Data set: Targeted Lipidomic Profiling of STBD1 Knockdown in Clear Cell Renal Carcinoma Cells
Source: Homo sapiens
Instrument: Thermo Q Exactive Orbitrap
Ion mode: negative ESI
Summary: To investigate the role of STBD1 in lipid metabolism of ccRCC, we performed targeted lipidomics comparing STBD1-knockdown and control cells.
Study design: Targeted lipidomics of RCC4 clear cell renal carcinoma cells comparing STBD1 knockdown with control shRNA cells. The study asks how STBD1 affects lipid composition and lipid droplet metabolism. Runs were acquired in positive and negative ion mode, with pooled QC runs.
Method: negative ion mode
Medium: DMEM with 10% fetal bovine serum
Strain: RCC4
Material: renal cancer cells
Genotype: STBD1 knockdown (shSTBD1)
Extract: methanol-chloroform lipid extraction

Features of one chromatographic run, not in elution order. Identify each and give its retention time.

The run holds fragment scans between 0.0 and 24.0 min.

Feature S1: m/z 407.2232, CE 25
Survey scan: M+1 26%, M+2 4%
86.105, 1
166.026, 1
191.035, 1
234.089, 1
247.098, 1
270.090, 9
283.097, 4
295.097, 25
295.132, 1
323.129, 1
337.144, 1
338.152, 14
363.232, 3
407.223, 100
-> Ion C26H31O4-, likely [M-H]- of C26H32O4; structure open. Elutes at 1.7 min.
Chance of each structure for C26H32O4 [M-H]-: CC(C)=CCC1=C(O)C(C)(CC=C(C)C)C(=O)C(C(=O)CCc2ccccc2)=C1O (in silico): 0.14; CC(C)=CCC1(CC=C(C)C)C(=O)C=C(O)C(=C(O)CCCc2ccccc2)C1=O (in silico): 0.03; not listed: 0.83

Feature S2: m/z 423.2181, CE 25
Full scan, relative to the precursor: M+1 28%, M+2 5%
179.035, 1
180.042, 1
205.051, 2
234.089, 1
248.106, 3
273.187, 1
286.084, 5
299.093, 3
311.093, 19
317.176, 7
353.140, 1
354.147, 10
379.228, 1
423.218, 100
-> Ion C26H31O5-, likely [M-H]- of C26H32O5; structure open. Elutes at 1.1 min.
Chance of each structure for C26H32O5 [M-H]-: COC1=CC(=O)C(CC=C(C)C)(CC=C(C)C)C(=O)C1=C(O)CCc1ccc(O)cc1 (in silico): 0.08; CC(C)=CCC1(C)C(=O)C(C(=O)CCc2ccc(O)cc2)=C(O)C2=C1OC(C)(C)CC2 (in silico): 0.04; not listed: 0.88

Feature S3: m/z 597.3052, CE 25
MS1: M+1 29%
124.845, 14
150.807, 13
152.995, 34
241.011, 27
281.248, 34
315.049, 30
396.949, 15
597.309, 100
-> lysophosphatidylinositol; LPI 18:1; C27H51O12P; [M-H]-. Elutes at 1.5 min.

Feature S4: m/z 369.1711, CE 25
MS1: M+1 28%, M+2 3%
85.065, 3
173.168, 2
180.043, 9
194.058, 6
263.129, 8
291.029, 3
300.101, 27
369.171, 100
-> Tentative composition C22H25O5-. Elutes at 0.9 min.
Chance of each structure for C22H26O5 [M-H]-: COc1cc(C=CCc2ccc(OC)c(OCC=C(C)C)c2O)ccc1O: 0.11; COc1cc(C=CCc2ccc(OC)c(O)c2OCC=C(C)C)ccc1O: 0.04; not listed: 0.85

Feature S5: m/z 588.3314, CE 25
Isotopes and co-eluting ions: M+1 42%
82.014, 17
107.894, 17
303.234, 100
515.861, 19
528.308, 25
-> Fragments are those of a lysophosphatidylcholine. Mass fits LPC 20:4, C28H50NO7P, as [M+HCOO]-. Double-bond position and branching are not determined. Elutes at 1.4 min.
